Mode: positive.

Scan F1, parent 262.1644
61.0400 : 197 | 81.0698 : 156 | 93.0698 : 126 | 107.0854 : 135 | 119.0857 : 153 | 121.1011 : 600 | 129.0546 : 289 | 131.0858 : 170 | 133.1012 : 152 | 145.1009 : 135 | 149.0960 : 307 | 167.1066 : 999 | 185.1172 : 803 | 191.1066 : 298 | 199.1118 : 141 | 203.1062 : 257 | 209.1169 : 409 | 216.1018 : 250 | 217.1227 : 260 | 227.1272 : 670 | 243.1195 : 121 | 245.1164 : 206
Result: Likely formula C12H20O5 ([M+NH4]+, ion C12H24NO5+). Retention 3.4 min.
Peak assignments: m/z 227.1272 C12H19O4+ (loss of H2O + NH3) | m/z 209.1169 C12H17O3+ (loss of 2 H2O + NH3) | m/z 191.1066 C12H15O2+ (loss of H9NO3) | m/z 185.1172 C10H17O3+ (loss of C2H7NO2) | m/z 167.1066 C10H15O2+ (loss of C2H9NO3) | m/z 149.0960 C10H13O+ | m/z 145.1009 C11H13+ | m/z 133.1012 C10H13+ | m/z 131.0858 C10H11+ | m/z 129.0546 C6H9O3+ | m/z 121.1011 C9H13+ | m/z 119.0857 C9H11+ | m/z 107.0854 C8H11+ | m/z 93.0698 C7H9+ | m/z 81.0698 C6H9+

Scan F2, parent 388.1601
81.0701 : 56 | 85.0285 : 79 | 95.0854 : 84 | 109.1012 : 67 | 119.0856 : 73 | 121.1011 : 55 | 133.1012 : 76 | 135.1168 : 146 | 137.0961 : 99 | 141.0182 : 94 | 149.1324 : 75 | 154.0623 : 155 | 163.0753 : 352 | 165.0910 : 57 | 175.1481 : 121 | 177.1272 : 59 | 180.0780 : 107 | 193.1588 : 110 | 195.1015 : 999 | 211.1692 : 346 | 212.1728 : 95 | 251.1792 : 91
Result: Likely formula C17H22O9 ([M+NH4]+, ion C17H26NO9+). Retention 3.4 min.
Peak assignments: m/z 211.1692 C13H23O2+ | m/z 195.1015 C11H15O3+ | m/z 193.1588 C13H21O+ | m/z 180.0780 C10H12O3+• | m/z 177.1272 C12H17O+ | m/z 175.1481 C13H19+ | m/z 165.0910 C10H13O2+ | m/z 163.0753 C10H11O2+ | m/z 154.0623 C8H10O3+• | m/z 149.1324 C11H17+ | m/z 141.0182 C6H5O4+ | m/z 137.0961 C9H13O+ | m/z 135.1168 C10H15+ | m/z 133.1012 C10H13+ | m/z 121.1011 C9H13+ | m/z 119.0856 C9H11+ | m/z 109.1012 C8H13+ | m/z 95.0854 C7H11+ | m/z 85.0285 C4H5O2+ | m/z 81.0701 C6H9+

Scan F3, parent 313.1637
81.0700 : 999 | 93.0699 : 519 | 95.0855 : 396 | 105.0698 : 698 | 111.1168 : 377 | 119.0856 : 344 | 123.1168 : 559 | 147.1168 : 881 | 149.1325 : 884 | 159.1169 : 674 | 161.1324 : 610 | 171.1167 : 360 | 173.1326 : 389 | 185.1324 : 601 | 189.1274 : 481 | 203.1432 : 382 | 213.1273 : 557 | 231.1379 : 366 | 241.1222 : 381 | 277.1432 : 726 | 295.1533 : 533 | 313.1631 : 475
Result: Likely formula C16H24O6 ([M+H]+, ion C16H25O6+). Retention 3.4 min.
Peak assignments: m/z 313.1631 C16H25O6+ precursor | m/z 295.1533 C16H23O5+ (loss of H2O) | m/z 277.1432 C16H21O4+ (loss of 2 H2O) | m/z 241.1222 C16H17O2+ (loss of H8O4) | m/z 231.1379 C15H19O2+ (loss of CH6O4) | m/z 213.1273 C15H17O+ | m/z 203.1432 C14H19O+ | m/z 189.1274 C13H17O+ | m/z 185.1324 C14H17+ | m/z 173.1326 C13H17+ | m/z 171.1167 C13H15+ | m/z 161.1324 C12H17+ | m/z 159.1169 C12H15+ | m/z 149.1325 C11H17+ | m/z 147.1168 C11H15+ | m/z 123.1168 C9H15+ | m/z 119.0856 C9H11+ | m/z 111.1168 C8H15+ | m/z 105.0698 C8H9+ | m/z 95.0855 C7H11+ | m/z 93.0699 C7H9+ | m/z 81.0700 C6H9+

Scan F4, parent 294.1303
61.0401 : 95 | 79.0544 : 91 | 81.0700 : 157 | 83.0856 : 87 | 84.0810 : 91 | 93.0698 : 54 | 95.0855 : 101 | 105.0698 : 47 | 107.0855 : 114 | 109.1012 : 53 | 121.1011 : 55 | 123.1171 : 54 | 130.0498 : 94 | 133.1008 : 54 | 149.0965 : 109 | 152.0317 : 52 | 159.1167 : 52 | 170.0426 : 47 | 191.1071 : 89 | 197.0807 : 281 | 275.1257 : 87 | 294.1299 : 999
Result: Composition C13H21NNaO5+; not identified further. This ion alone may not settle the call. Retention 3.5 min.
Peak assignments: m/z 294.1299 C13H21NNaO5+ precursor | m/z 197.0807 C10H13O4+ (loss of C3H8NNaO) | m/z 191.1071 C12H15O2+ | m/z 170.0426 C5H9NNaO4+ | m/z 159.1167 C12H15+ | m/z 152.0317 C5H7NNaO3+ | m/z 149.0965 C10H13O+ | m/z 133.1008 C10H13+ | m/z 130.0498 C5H8NO3+ | m/z 123.1171 C9H15+ | m/z 121.1011 C9H13+ | m/z 109.1012 C8H13+ | m/z 107.0855 C8H11+ | m/z 105.0698 C8H9+ | m/z 95.0855 C7H11+ | m/z 93.0698 C7H9+ | m/z 84.0810 C5H10N+ | m/z 83.0856 C6H11+ | m/z 81.0700 C6H9+ | m/z 79.0544 C6H7+

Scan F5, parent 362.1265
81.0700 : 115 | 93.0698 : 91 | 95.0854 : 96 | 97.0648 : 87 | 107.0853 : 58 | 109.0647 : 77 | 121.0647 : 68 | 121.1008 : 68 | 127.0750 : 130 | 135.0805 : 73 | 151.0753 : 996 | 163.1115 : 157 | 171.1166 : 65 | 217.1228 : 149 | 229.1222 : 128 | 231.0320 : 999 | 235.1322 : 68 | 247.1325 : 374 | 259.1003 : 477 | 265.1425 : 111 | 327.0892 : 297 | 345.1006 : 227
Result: Likely formula C15H20O7S ([M+NH4]+, ion C15H24NO7S+). Retention 3.6 min.
Peak assignments: m/z 345.1006 C15H21O7S+ (loss of NH3) | m/z 327.0892 C15H19O6S+ (loss of H2O + NH3) | m/z 265.1425 C15H21O4+ (loss of H3NO3S) | m/z 259.1003 C12H19O4S+ | m/z 235.1322 C14H19O3+ | m/z 231.0320 C9H11O5S+ | m/z 217.1228 C14H17O2+ | m/z 171.1166 C13H15+ | m/z 163.1115 C11H15O+ | m/z 151.0753 C9H11O2+ | m/z 135.0805 C9H11O+ | m/z 127.0750 C7H11O2+ | m/z 121.1008 C9H13+ | m/z 121.0647 C8H9O+ | m/z 109.0647 C7H9O+ | m/z 107.0853 C8H11+ | m/z 97.0648 C6H9O+ | m/z 95.0854 C7H11+ | m/z 93.0698 C7H9+ | m/z 81.0700 C6H9+
Structure candidates for C15H20O7S [M+NH4]+, most likely first: gamma-CEHC sulfate, Cc1c(OS(=O)(=O)O)cc2c(c1C)OC(C)(CCC(=O)O)CC2, p=0.49 | CC1(CCC(=O)O)CCc2cccc(CCOS(=O)(=O)O)c2O1, p=0.03 | not listed, p=0.48

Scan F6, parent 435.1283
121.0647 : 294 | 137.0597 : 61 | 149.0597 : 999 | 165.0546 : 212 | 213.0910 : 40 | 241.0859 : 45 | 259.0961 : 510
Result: Likely formula C21H22O10 ([M+H]+, ion C21H23O10+). Retention 3.6 min.
Peak assignments: m/z 259.0961 C15H15O4+ | m/z 241.0859 C15H13O3+ | m/z 213.0910 C14H13O2+ | m/z 165.0546 C9H9O3+ | m/z 149.0597 C9H9O2+ | m/z 137.0597 C8H9O2+ | m/z 121.0647 C8H9O+
Structure candidates for C21H22O10 [M+H]+, most likely first: CC(C(=O)c1ccc(OC2OC(C(=O)O)C(O)C(O)C2O)cc1O)c1ccc(O)cc1, p=0.23 | not listed, p=0.77

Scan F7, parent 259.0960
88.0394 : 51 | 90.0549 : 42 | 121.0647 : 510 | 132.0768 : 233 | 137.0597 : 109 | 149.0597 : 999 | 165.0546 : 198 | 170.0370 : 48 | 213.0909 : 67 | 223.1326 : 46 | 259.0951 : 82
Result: Composition C15H15O4+; not identified further. Possibly an in-source product of F6. Retention 3.6 min.
Peak assignments: m/z 259.0951 C15H15O4+ precursor | m/z 213.0909 C14H13O2+ (loss of CH2O2) | m/z 165.0546 C9H9O3+ (loss of C6H6O) | m/z 149.0597 C9H9O2+ | m/z 137.0597 C8H9O2+ | m/z 121.0647 C8H9O+

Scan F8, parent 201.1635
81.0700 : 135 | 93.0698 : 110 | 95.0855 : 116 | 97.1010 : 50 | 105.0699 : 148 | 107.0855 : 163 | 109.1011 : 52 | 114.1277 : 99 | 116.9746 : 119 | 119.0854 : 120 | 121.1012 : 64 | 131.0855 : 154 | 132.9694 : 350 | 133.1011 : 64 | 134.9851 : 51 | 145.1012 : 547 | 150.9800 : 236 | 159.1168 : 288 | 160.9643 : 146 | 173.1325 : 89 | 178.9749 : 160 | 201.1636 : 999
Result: Composition C15H21+; not identified further. Retention 3.6 min.
Peak assignments: m/z 201.1636 C15H21+ precursor | m/z 173.1325 C13H17+ (loss of C2H4) | m/z 159.1168 C12H15+ (loss of C3H6) | m/z 145.1012 C11H13+ (loss of C4H8) | m/z 133.1011 C10H13+ (loss of C5H8) | m/z 131.0855 C10H11+ (loss of C5H10) | m/z 121.1012 C9H13+ (loss of C6H8) | m/z 119.0854 C9H11+ (loss of C6H10) | m/z 109.1011 C8H13+ (loss of C7H8) | m/z 107.0855 C8H11+ (loss of C7H10) | m/z 105.0699 C8H9+ (loss of C7H12) | m/z 97.1010 C7H13+ | m/z 95.0855 C7H11+ | m/z 93.0698 C7H9+ | m/z 81.0700 C6H9+

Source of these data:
Source: Homo sapiens
Mass spectrometer: Q Exactive
Preparation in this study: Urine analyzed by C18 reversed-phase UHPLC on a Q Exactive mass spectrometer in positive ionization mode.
This injection: material: urine; method: C18 RP-UHPLC positive mode, Q Exactive; clinical group: healthy
Study: SEED Grants - - Urine
